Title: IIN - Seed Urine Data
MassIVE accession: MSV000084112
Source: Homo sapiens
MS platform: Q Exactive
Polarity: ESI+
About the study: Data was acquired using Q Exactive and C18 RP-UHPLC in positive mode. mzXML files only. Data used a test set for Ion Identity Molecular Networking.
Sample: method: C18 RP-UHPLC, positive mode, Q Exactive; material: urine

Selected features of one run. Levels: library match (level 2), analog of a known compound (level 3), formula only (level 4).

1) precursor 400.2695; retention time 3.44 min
400.2697=1.000 C21H38NO6+ precursor
85.0285=0.548 C4H5O2+
225.1465=0.284
161.1324=0.220 C12H17+
60.0813=0.219 C3H10N+
119.0857=0.193 C9H11+
95.0855=0.151 C7H11+
81.0701=0.140 C6H9+
133.1013=0.123 C10H13+
93.0700=0.108 C7H9+
135.1173=0.098 C10H15+
144.1021=0.078 C7H14NO2+
83.0856=0.074 C6H11+
105.0698=0.072 C8H9+
Annotation: CAR 14:2;O2, C21H37NO6, [M+H]+; acylcarnitine by its class-specific fragments. Only the carbons, unsaturation and extra oxygens of the chain are known.

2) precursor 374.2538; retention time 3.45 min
374.2538=1.000 C19H36NO6+ precursor
135.1168=0.352 C10H15+
85.0285=0.189 C4H5O2+
153.1274=0.162 C10H17O+
297.1689=0.142 C16H25O5+ (loss of C3H11NO)
60.0812=0.141 C3H10N+
171.1379=0.113 C10H19O2+
107.0855=0.108 C8H11+
93.0699=0.101 C7H9+
69.0702=0.101 C5H9+
97.0648=0.066 C6H9O+
144.1020=0.059 C7H14NO2+
95.0855=0.051 C7H11+
109.1012=0.046 C8H13+
Annotation: [M+H]+ of CAR 12:1;O2, C19H35NO6 (rule-based lipid annotation).

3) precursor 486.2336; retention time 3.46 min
85.0285=1.000 C4H5O2+
310.2006=0.479 C17H28NO4+
486.2331=0.187 C23H36NO10+ precursor
121.1013=0.150 C9H13+
275.1269=0.116 C16H19O4+
251.1272=0.101 C14H19O4+
93.0698=0.076 C7H9+
149.0956=0.074 C10H13O+
257.1166=0.057 C16H17O3+
79.0544=0.057 C6H7+
309.1668=0.055
61.0401=0.046
60.0812=0.041 C3H10N+
Annotation: Likely formula C23H35NO10 ([M+H]+, ion C23H36NO10+). Class: Fatty Acyls. (p = 0.92)

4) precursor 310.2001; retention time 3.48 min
85.0285=1.000 C4H5O2+
310.2008=0.623 C17H28NO4+ precursor
121.1011=0.283 C9H13+
107.0855=0.161 C8H11+
60.0812=0.137 C3H10N+
93.0699=0.126 C7H9+
251.1275=0.110 C14H19O4+ (loss of C3H9N)
149.0961=0.088 C10H13O+
131.0856=0.079 C10H11+
79.0544=0.069 C6H7+
189.0910=0.066
167.1067=0.056 C10H15O2+
Annotation: Fragments are those of a acylcarnitine. Mass fits CAR 10:3, C17H27NO4, as [M+H]+. May be an in-source fragment of 3.

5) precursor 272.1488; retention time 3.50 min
148.0604=1.000 C5H10NO4+
130.0499=0.926 C5H8NO3+
84.0445=0.471 C4H6NO+
97.1012=0.375 C7H13+
102.0549=0.338 C4H8NO2+
125.0961=0.236 C8H13O+
55.0547=0.220 C4H7+
272.1490=0.182 C13H22NO5+ precursor
83.0857=0.089 C6H11+
81.0700=0.062 C6H9+
67.0546=0.057 C5H7+
107.0855=0.056 C8H11+
79.0543=0.045 C6H7+
Annotation: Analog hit: 3-hydroxylauroyl glutamic acid | CCCCCCCCCC(O)CC(=O)NC(CCC(=O)O)C(=O)O | [M+H-H2O]+ | delta -56.0626 | -C4H8. (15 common, 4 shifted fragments) That gives C13H22NO5+. Treat the relationship as a lead only.

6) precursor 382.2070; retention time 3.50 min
171.1380=1.000 C10H19O2+
153.1275=0.764 C10H17O+
135.1169=0.362 C10H15+
141.0179=0.092 C6H5O4+
69.0702=0.091 C5H9+
97.0649=0.079 C6H9O+
107.0858=0.071 C8H11+
85.0286=0.065 C4H5O2+
81.0700=0.063 C6H9+
172.1416=0.061
95.0855=0.056 C7H11+
93.0699=0.049 C7H9+
207.1004=0.045
109.1011=0.044 C8H13+
Annotation: Likely formula C16H28O9 ([M+NH4]+, ion C16H32NO9+). (p = 0.97)

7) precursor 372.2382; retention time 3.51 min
372.2383=1.000 C19H34NO6+ precursor
85.0285=0.565 C4H5O2+
133.1012=0.241 C10H13+
60.0812=0.186 C3H10N+
81.0700=0.157 C6H9+
183.1380=0.137 C11H19O2+
67.0546=0.137 C5H7+
151.1118=0.121 C10H15O+
193.1224=0.095 C12H17O2+
147.1169=0.092 C11H15+
95.0855=0.088 C7H11+
109.1012=0.080 C8H13+
123.1168=0.077 C9H15+
144.1020=0.076 C7H14NO2+
Annotation: [M+H]+ of CAR 12:2;O2, C19H33NO6 (rule-based lipid annotation).

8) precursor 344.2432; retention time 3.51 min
85.0285=1.000 C4H5O2+
344.2433=0.848 C18H34NO5+ precursor
273.1675=0.307
301.0950=0.220
60.0812=0.200 C3H10N+
147.1167=0.185 C11H15+
81.0700=0.180 C6H9+
123.1167=0.179 C9H15+
201.1479=0.153 C11H21O3+
95.0856=0.141 C7H11+
165.1277=0.097 C11H17O+
121.1014=0.097 C9H13+
302.0981=0.096
137.1325=0.080 C10H17+
Annotation: CAR 11:1;O, C18H33NO5, [M+H]+; acylcarnitine by its class-specific fragments.

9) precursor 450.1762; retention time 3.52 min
274.1435=1.000 C16H20NO3+
189.0546=0.666 C11H9O3+
221.1538=0.382 C14H21O2+
450.1760=0.293 C22H28NO9+ precursor
203.1432=0.269 C14H19O+
239.1644=0.181 C14H23O3+
195.1379=0.174 C12H19O2+
61.0401=0.168
161.1325=0.139 C12H17+
135.1169=0.130 C10H15+
86.0965=0.127 C5H12N+
81.0700=0.118 C6H9+
95.0855=0.094 C7H11+
177.1276=0.091 C12H17O+
Annotation: Likely formula C22H27NO9 ([M+H]+, ion C22H28NO9+). (p = 0.95).
Possible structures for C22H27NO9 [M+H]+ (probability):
O=C(O)C1OC(Oc2cc(C=CC=CC(=O)N3CCCCC3)ccc2O)C(O)C(O)C1O, p=19%
O=C(O)C1OC(Oc2ccc(C=CC=CC(=O)N3CCCCC3)cc2O)C(O)C(O)C1O (in silico), p=7%
something else, p=74%

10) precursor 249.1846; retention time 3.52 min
71.0858=1.000 C5H11+
249.1846=0.859 C16H25O2+ precursor
99.0804=0.855 C6H11O+
133.1012=0.681 C10H13+
119.0855=0.607 C9H11+
105.0699=0.574 C8H9+
203.1068=0.526
135.0804=0.505 C9H11O+
189.1641=0.487 C14H21+ (loss of C2H4O2)
161.0964=0.444 C11H13O+ (loss of C5H12O)
93.0700=0.435 C7H9+
91.0542=0.393 C7H7+
95.0856=0.385 C7H11+
147.1168=0.379 C11H15+
Annotation: Composition C16H25O2+; not identified further. (p = 1.00)

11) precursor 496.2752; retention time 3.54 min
167.1068=1.000 C10H15O2+
121.1012=0.583 C9H13+
185.1173=0.527 C10H17O3+
249.1847=0.336 C16H25O2+
151.1118=0.315 C10H15O+
139.1118=0.299 C9H15O+
99.0805=0.260 C6H11O+
71.0858=0.204 C5H11+
267.1953=0.198 C16H27O3+
149.0964=0.167 C10H13O+
133.1012=0.136 C10H13+
93.0699=0.135 C7H9+
143.0701=0.096 C7H11O3+
81.0701=0.094 C6H9+
Annotation: Likely formula C22H38O11 ([M+NH4]+, ion C22H42NO11+). (p = 0.98)

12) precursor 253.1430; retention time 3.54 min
147.1169=1.000 C11H15+
109.1012=0.895 C8H13+
235.1328=0.882 C14H19O3+ (loss of H2O)
193.1223=0.744 C12H17O2+ (loss of C2H4O2)
217.1226=0.591 C14H17O2+ (loss of 2 H2O)
107.0856=0.577 C8H11+
153.1275=0.511 C10H17O+
125.0961=0.511 C8H13O+
189.1275=0.488 C13H17O+ (loss of CH2O2 + H2O)
95.0491=0.475 C6H7O+
135.1167=0.430 C10H15+
105.0699=0.429 C8H9+
93.0699=0.426 C7H9+
119.0855=0.423 C9H11+
Annotation: Likely formula C14H20O4 ([M+H]+, ion C14H21O4+). (p = 0.80)

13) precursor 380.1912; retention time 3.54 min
127.1117=1.000 C8H15O+
109.1012=0.771 C8H13+
187.1329=0.542 C10H19O3+
169.1224=0.109 C10H17O2+
67.0545=0.070 C5H7+
255.1592=0.050 C14H23O4+
128.1151=0.045
Annotation: Likely formula C16H26O9 ([M+NH4]+, ion C16H30NO9+). (p = 0.98)

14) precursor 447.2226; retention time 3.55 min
147.1168=1.000 C11H15+
235.1693=0.695 C15H23O2+
107.0855=0.646 C8H11+
125.0961=0.564 C8H13O+
217.1588=0.516 C15H21O+
153.1274=0.484 C10H17O+
253.1796=0.479 C15H25O3+
109.1012=0.465 C8H13+
111.0804=0.432 C7H11O+
189.1638=0.431 C14H21+
145.1012=0.331 C11H13+
135.1167=0.328 C10H15+
71.0494=0.241 C4H7O+
119.0855=0.205 C9H11+
Annotation: Composition C21H35O10+; not identified further. (p = 0.98)

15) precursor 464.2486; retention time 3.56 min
235.1693=1.000 C15H23O2+
253.1796=0.837 C15H25O3+
147.1168=0.806 C11H15+
217.1588=0.614 C15H21O+
107.0855=0.423 C8H11+
125.0961=0.399 C8H13O+
189.1637=0.391 C14H21+
111.0804=0.385 C7H11O+
109.1012=0.377 C8H13+
153.1274=0.355 C10H17O+
61.0401=0.309
145.1012=0.254 C11H13+
135.1166=0.235 C10H15+
159.1168=0.208 C12H15+
Annotation: Likely formula C21H34O10 ([M+NH4]+, ion C21H38NO10+). (p = 0.97)

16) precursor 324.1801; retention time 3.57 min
85.0285=1.000 C4H5O2+
324.1803=0.363 C17H26NO5+ precursor
135.0804=0.312 C9H11O+
265.1067=0.201 C14H17O5+ (loss of C3H9N)
181.0858=0.136 C10H13O3+
163.0753=0.120 C10H11O2+
125.0232=0.066 C6H5O3+
60.0812=0.055 C3H10N+
Annotation: Composition C17H26NO5+; not identified further. (p = 0.94)

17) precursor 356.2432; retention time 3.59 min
356.2434=1.000 C19H34NO5+ precursor
85.0285=0.959 C4H5O2+
60.0812=0.213 C3H10N+
153.1274=0.198 C10H17O+
135.1168=0.170 C10H15+
195.1380=0.103 C12H19O2+
177.1274=0.095 C12H17O+
149.1325=0.073 C11H17+
297.1691=0.072 C16H25O5+ (loss of C3H9N)
144.1020=0.067 C7H14NO2+
93.0699=0.057 C7H9+
119.0855=0.056 C9H11+
133.1012=0.051 C10H13+
151.1119=0.048 C10H15O+
Annotation: [M+H]+ of CAR 12:2;O, C19H33NO5 (rule-based lipid annotation).

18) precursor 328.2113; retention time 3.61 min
328.2117=1.000 C17H30NO5+ precursor
85.0285=0.662 C4H5O2+
60.0812=0.239 C3H10N+
125.0961=0.209 C8H13O+
97.1012=0.162 C7H13+
107.0856=0.115 C8H11+
144.1019=0.097 C7H14NO2+
167.1067=0.094 C10H15O2+
55.0547=0.088 C4H7+
81.0700=0.064 C6H9+
67.0546=0.058 C5H7+
79.0544=0.047 C6H7+
121.1012=0.046 C9H13+
149.0964=0.043 C10H13O+
Annotation: Lipid: CAR 10:2;O (C17H29NO5, [M+H]+). Only the carbons, unsaturation and extra oxygens of the chain are known.

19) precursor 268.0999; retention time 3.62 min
104.0528=1.000 C4H10NS+
150.0583=0.855 C5H12NO2S+
91.0542=0.729 C7H7+
220.0969=0.424 C12H14NO3+ (loss of CH4S)
133.0318=0.372 C5H9O2S+
165.0546=0.283
56.0499=0.280 C3H6N+
174.0912=0.222 C11H12NO+ (loss of C2H6O2S)
207.1012=0.197
193.1222=0.153
222.0950=0.138 C12H16NOS+ (loss of CH2O2)
233.1168=0.130
133.1012=0.118
211.0599=0.111
Annotation: C13H17NO3S, [M+H]+: CSCCC(NC(=O)Cc1ccccc1)C(=O)O or an isomer (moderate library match).

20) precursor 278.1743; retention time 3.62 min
86.0965=1.000 C5H12N+
278.1747=0.620 C16H24NO3+ precursor
165.0911=0.422 C10H13O2+
168.1382=0.085 C10H18NO+
149.0595=0.078 C9H9O2+
162.0223=0.076
112.0757=0.071 C6H10NO+
193.0856=0.051 C11H13O3+ (loss of C5H11N)
69.0703=0.050 C5H9+
135.1169=0.041 C10H15+
Annotation: Likely formula C16H23NO3 ([M+H]+, ion C16H24NO3+). (p = 0.77)

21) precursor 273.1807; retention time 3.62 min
130.0499=1.000 C5H8NO3+ (*C(CCC(N)=O)C(=O)O)
129.0658=0.336 C5H9N2O2+
147.0764=0.308 C5H11N2O3+ (*NC(CCC(N)=O)C(=O)O)
84.0445=0.219 C4H6NO+
83.0605=0.144 C4H7N2+
57.0703=0.133 C4H9+ (*CCCC)
144.1383=0.130 C8H18NO+ (*NC(=O)CCCCCCC)
127.1117=0.079 C8H15O+ (*C(=O)CCCCCCC)
101.0709=0.072 C4H9N2O+
Annotation: [M+H]+ of C13H24N2O4; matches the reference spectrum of CCCCCCCC(=O)NC(CCC(N)=O)C(=O)O.

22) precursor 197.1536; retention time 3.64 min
161.1325=1.000 C12H17+ (loss of 2 H2O)
95.0855=0.667 C7H11+
179.1431=0.557 C12H19O+ (loss of H2O)
137.1325=0.444 C10H17+ (loss of C2H4O2)
81.0700=0.437 C6H9+
119.0855=0.422 C9H11+ (loss of C3H10O2)
135.1168=0.296 C10H15+ (loss of C2H6O2)
133.1012=0.264 C10H13+ (loss of C2H8O2)
93.0699=0.179 C7H9+
105.0698=0.173 C8H9+ (loss of C4H12O2)
121.1011=0.151 C9H13+ (loss of C3H8O2)
107.0855=0.122 C8H11+ (loss of C4H10O2)
113.9637=0.119
67.0546=0.110 C5H7+
Annotation: Composition C12H21O2+; not identified further. (p = 1.00)

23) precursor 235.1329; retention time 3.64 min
189.1275=1.000 C13H17O+ (loss of CH2O2)
217.1229=0.833 C14H17O2+ (loss of H2O)
235.1329=0.726 C14H19O3+ precursor
171.1168=0.604 C13H15+ (loss of CH2O2 + H2O)
175.1116=0.501 C12H15O+ (loss of C2H4O2)
153.1274=0.410 C10H17O+ (loss of C4H2O2)
93.0700=0.393 C7H9+
105.0697=0.387 C8H9+
119.0857=0.380 C9H11+
91.0542=0.364 C7H7+
135.1166=0.358 C10H15+
72.0811=0.353
147.1167=0.340 C11H15+ (loss of C3H4O3)
81.0699=0.312 C6H9+
Annotation: Composition C14H19O3+; not identified further. (p = 1.00)

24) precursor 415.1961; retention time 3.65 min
239.1642=1.000 C14H23O3+
221.1539=0.641 C14H21O2+
203.1432=0.281 C14H19O+
175.1483=0.250 C13H19+
107.0491=0.197 C7H7O+
161.1326=0.195 C12H17+
95.0857=0.170 C7H11+
193.1586=0.144 C13H21O+
85.0285=0.139 C4H5O2+
119.0858=0.135 C9H11+
133.1008=0.134 C10H13+
109.1012=0.127 C8H13+
123.0804=0.117 C8H11O+
81.0701=0.113 C6H9+
Annotation: Composition C20H31O9+; not identified further. (p = 1.00)

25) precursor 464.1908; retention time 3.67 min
203.0702=1.000 C12H11O3+
288.1589=0.873 C17H22NO3+
137.0598=0.149 C8H9O2+
61.0400=0.107
464.1923=0.100 C23H30NO9+ precursor
229.1433=0.081 C12H21O4+
193.1222=0.080 C12H17O2+
289.1626=0.079
204.0736=0.072
215.1791=0.045 C16H23+
251.2000=0.044
233.1899=0.042 C16H25O+
112.0758=0.041 C6H10NO+
Annotation: Likely formula C23H29NO9 ([M+H]+, ion C23H30NO9+). (p = 0.93).
Possible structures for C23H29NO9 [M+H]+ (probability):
COc1cc(C=CC=CC(=O)N2CCCCC2)ccc1OC1OC(C(=O)O)C(O)C(O)C1O (in silico), p=22%
something else, p=78%

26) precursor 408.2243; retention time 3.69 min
179.1431=1.000 C12H19O+
161.1325=0.819 C12H17+
137.1325=0.496 C10H17+
197.1537=0.379 C12H21O2+
109.1012=0.301 C8H13+
83.0856=0.299 C6H11+
95.0855=0.243 C7H11+
133.1012=0.242 C10H13+
115.0754=0.213 C6H11O2+
141.0182=0.211 C6H5O4+
81.0700=0.211 C6H9+
119.0857=0.200 C9H11+
107.0855=0.156 C8H11+
135.1168=0.148 C10H15+
Annotation: Likely formula C18H30O9 ([M+NH4]+, ion C18H34NO9+). (p = 0.94)

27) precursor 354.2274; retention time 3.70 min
354.2289=1.000 C19H32NO5+ precursor
85.0285=0.465 C4H5O2+
151.1118=0.347 C10H15O+
133.1012=0.280 C10H13+
81.0700=0.189 C6H9+
60.0812=0.128 C3H10N+
67.0546=0.099 C5H7+
147.1168=0.093 C11H15+
91.0543=0.088 C7H7+
193.1219=0.076 C12H17O2+
107.0857=0.065 C8H11+
105.0699=0.063 C8H9+
123.1169=0.061 C9H15+
277.1423=0.050
Annotation: CAR 12:3;O, C19H31NO5, [M+H]+; acylcarnitine by its class-specific fragments. Only the carbons, unsaturation and extra oxygens of the chain are known.

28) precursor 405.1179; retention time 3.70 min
229.0860=1.000 C14H13O3+
133.1012=0.415 C10H13+
151.1118=0.350 C10H15O+
151.0390=0.309 C8H7O3+
135.0804=0.169 C9H11O+
105.0335=0.152 C7H5O+
211.1329=0.144
193.1224=0.130 C12H17O2+
147.1168=0.087 C11H15+
134.1045=0.071
105.0699=0.068 C8H9+
195.1383=0.063
230.0894=0.063
85.0285=0.062 C4H5O2+
Annotation: Likely formula C20H20O9 ([M+H]+, ion C20H21O9+). (p = 0.97).
Possible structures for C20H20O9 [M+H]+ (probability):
COc1ccc(C(=O)c2ccccc2)c(OC2OC(C(=O)O)C(O)C(O)C2O)c1 (in silico), p=18%
something else, p=82%

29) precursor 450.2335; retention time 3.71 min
221.1538=1.000 C14H21O2+
239.1642=0.967 C14H23O3+
161.1325=0.852 C12H17+
113.0961=0.667 C7H13O+
95.0855=0.637 C7H11+
203.1431=0.596 C14H19O+
175.1482=0.556 C13H19+
179.1430=0.443 C12H19O+
135.1168=0.410 C10H15+
195.1381=0.405 C12H19O2+
119.0855=0.380 C9H11+
61.0401=0.374
81.0700=0.334 C6H9+
123.0804=0.325 C8H11O+
Annotation: Likely formula C20H32O10 ([M+NH4]+, ion C20H36NO10+). (p = 0.91)

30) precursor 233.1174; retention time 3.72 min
233.1176=1.000 C14H17O3+ precursor
173.0962=0.770 C12H13O+ (loss of C2H4O2)
215.1079=0.745
187.1118=0.708 C13H15O+ (loss of CH2O2)
109.1012=0.623 C8H13+
81.0700=0.603 C6H9+
133.1012=0.594 C10H13+
145.1014=0.501 C11H13+ (loss of C3H4O3)
105.0699=0.432 C8H9+
91.0541=0.431 C7H7+
133.0646=0.413 C9H9O+
93.0699=0.411 C7H9+
187.1481=0.406
169.1012=0.368 C13H13+ (loss of CH2O2 + H2O)
Annotation: Composition C14H17O3+; not identified further. (p = 1.00)
